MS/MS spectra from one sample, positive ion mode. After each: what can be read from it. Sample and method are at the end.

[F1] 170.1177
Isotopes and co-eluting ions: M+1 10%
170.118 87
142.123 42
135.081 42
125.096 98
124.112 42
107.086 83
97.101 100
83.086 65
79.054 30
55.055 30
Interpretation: Composition C9H16NO2+; not identified further. Confidence 1.00. Elutes at 874 s. Collision energy 30.
Fragment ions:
- 55.055 C4H7+
- 79.054 C6H7+
- 83.086 C6H11+
- 97.101 C7H13+
- 107.086 C8H11+
- 124.112 C8H14N+
- 125.096 C8H13O+
- 135.081 C9H11O+
- 142.123 C8H16NO+
- 170.118 C9H16NO2+ (precursor)

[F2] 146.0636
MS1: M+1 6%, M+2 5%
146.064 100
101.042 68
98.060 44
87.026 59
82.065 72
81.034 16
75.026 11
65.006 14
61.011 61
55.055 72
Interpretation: Composition C6H12NOS+; not identified further. Class: Sulfoxides. Confidence 1.00. Elutes at 875 s. Collision energy 30.
Fragment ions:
- 55.055 C4H7+
- 61.011 C2H5S+
- 65.006 CH5OS+
- 75.026 C3H7S+
- 81.034 C5H5O+
- 82.065 C5H8N+
- 87.026 C4H7S+
- 98.060 C5H8NO+
- 101.042 C5H9S+
- 146.064 C6H12NOS+ (precursor)

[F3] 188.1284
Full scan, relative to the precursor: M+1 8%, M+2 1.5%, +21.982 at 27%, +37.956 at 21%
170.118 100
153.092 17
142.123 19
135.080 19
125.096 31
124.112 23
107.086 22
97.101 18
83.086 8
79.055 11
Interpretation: Level 3: related to the [M+H]+ ion of Azelaic acid, O=C(O)CCCCCCCC(=O)O, with +HN -O (-0.9840 Da). So [M+H]+ of C9H17NO3. Treat the relationship as a lead only. Elutes at 875 s. Collision energy 30.
Fragment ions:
- 79.055 C6H7+
- 83.086 C6H11+
- 97.101 C7H13+
- 107.086 C8H11+
- 124.112 C8H14N+
- 125.096 C8H13O+
- 135.080 C9H11O+
- 142.123 C8H16NO+
- 153.092 C9H13O2+
- 170.118 C9H16NO2+

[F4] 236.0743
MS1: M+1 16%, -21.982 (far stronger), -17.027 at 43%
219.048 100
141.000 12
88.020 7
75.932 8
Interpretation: Composition C12H14NO2S+; not identified further. Confidence 1.00. Elutes at 876 s. Collision energy 30.
Fragment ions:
- 141.000 C6H5O2S+
- 219.048 C12H11O2S+

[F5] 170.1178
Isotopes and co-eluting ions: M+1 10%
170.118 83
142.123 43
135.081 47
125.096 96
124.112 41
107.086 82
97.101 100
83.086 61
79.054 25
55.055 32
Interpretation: Composition C9H16NO2+; not identified further. Confidence 1.00. Elutes at 877 s. Collision energy 30.
Fragment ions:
- 55.055 C4H7+
- 79.054 C6H7+
- 83.086 C6H11+
- 97.101 C7H13+
- 107.086 C8H11+
- 124.112 C8H14N+
- 125.096 C8H13O+
- 135.081 C9H11O+
- 142.123 C8H16NO+
- 170.118 C9H16NO2+ (precursor)

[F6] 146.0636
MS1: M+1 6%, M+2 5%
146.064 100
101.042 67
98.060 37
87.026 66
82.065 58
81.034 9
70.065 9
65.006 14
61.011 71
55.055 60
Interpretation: Composition C6H12NOS+; not identified further. Class: Sulfoxides. Confidence 1.00. Elutes at 878 s. Collision energy 30.
Fragment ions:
- 55.055 C4H7+
- 61.011 C2H5S+
- 65.006 CH5OS+
- 70.065 C4H8N+
- 81.034 C5H5O+
- 82.065 C5H8N+
- 87.026 C4H7S+
- 98.060 C5H8NO+
- 101.042 C5H9S+
- 146.064 C6H12NOS+ (precursor)

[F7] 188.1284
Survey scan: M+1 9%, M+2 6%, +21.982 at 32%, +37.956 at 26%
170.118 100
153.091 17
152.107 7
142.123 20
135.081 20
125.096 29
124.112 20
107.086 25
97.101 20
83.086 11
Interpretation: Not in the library, but it fragments like Azelaic acid (O=C(O)CCCCCCCC(=O)O) offset by -0.9840 = +HN -O. That gives C9H17NO3 ([M+H]+). Treat the relationship as a lead only. Elutes at 878 s. Collision energy 30.
Fragment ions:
- 83.086 C6H11+
- 97.101 C7H13+
- 107.086 C8H11+
- 124.112 C8H14N+
- 125.096 C8H13O+
- 135.081 C9H11O+
- 142.123 C8H16NO+
- 152.107 C9H14NO+
- 153.091 C9H13O2+
- 170.118 C9H16NO2+

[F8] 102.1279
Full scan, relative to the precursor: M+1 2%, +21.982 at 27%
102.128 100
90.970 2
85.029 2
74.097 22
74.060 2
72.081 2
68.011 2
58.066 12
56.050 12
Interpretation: Ion C6H16N+, likely [M+H]+ of C6H15N; structure open. Class: Organonitrogen compounds. Confidence 0.90. Elutes at 879 s. Collision energy 30.
Candidates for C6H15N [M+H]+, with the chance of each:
- Triethylamine, CCN(CC)CC: 0.44
- none of these: 0.56
Fragment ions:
- 58.066 C3H8N+
- 72.081 C4H10N+
- 74.097 C4H12N+
- 102.128 C6H16N+ (precursor)

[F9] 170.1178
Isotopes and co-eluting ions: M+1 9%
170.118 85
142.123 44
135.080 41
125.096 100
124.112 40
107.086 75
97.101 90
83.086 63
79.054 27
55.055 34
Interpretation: Composition C9H16NO2+; not identified further. Confidence 1.00. Elutes at 881 s. Collision energy 30.
Fragment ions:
- 55.055 C4H7+
- 79.054 C6H7+
- 83.086 C6H11+
- 97.101 C7H13+
- 107.086 C8H11+
- 124.112 C8H14N+
- 125.096 C8H13O+
- 135.080 C9H11O+
- 142.123 C8H16NO+
- 170.118 C9H16NO2+ (precursor)

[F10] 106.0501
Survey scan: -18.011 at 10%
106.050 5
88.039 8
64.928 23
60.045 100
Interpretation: Composition C3H8NO3+; not identified further. Class: Carboxylic acids and derivatives. Confidence 1.00. Elutes at 881 s. Collision energy 30.
Fragment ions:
- 60.045 C2H6NO+
- 88.039 C3H6NO2+
- 106.050 C3H8NO3+ (precursor)

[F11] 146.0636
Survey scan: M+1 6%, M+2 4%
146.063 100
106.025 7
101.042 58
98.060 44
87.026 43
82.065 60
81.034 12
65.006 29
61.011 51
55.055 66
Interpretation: Composition C6H12NOS+; not identified further. Class: Sulfoxides. Confidence 1.00. Elutes at 881 s. Collision energy 30.
Fragment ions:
- 55.055 C4H7+
- 61.011 C2H5S+
- 65.006 CH5OS+
- 81.034 C5H5O+
- 82.065 C5H8N+
- 87.026 C4H7S+
- 98.060 C5H8NO+
- 101.042 C5H9S+
- 146.063 C6H12NOS+ (precursor)

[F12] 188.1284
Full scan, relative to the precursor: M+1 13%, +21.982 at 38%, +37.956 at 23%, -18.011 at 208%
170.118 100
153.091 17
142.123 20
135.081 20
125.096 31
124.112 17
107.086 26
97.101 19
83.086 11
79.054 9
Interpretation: Ion C9H18NO3+, likely [M+H]+ of C9H17NO3; structure open. Class: Fatty Acyls. Confidence 0.98. Elutes at 881 s. Collision energy 30.
Candidates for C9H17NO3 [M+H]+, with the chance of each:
- 9-amino-9-oxononanoic acid, NC(=O)CCCCCCCC(=O)O: 0.33
- 8-amino-7-oxononanoic acid, CC(N)C(=O)CCCCCC(=O)O: 0.07
- 8-amino-2-methyl-8-oxooctanoic acid, CC(CCCCCC(N)=O)C(=O)O: 0.05
- none of these: 0.55
Fragment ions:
- 79.054 C6H7+
- 83.086 C6H11+
- 97.101 C7H13+
- 107.086 C8H11+
- 124.112 C8H14N+
- 125.096 C8H13O+
- 135.081 C9H11O+
- 142.123 C8H16NO+
- 153.091 C9H13O2+
- 170.118 C9H16NO2+

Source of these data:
Organism or sample type: Arabidopsis thaliana
Instrument: Thermo Q Exactive HF hybrid Orbitrap
Sample: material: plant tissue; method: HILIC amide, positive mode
Dataset: Arabidopsis Nit1 knockout metabolomics
Repository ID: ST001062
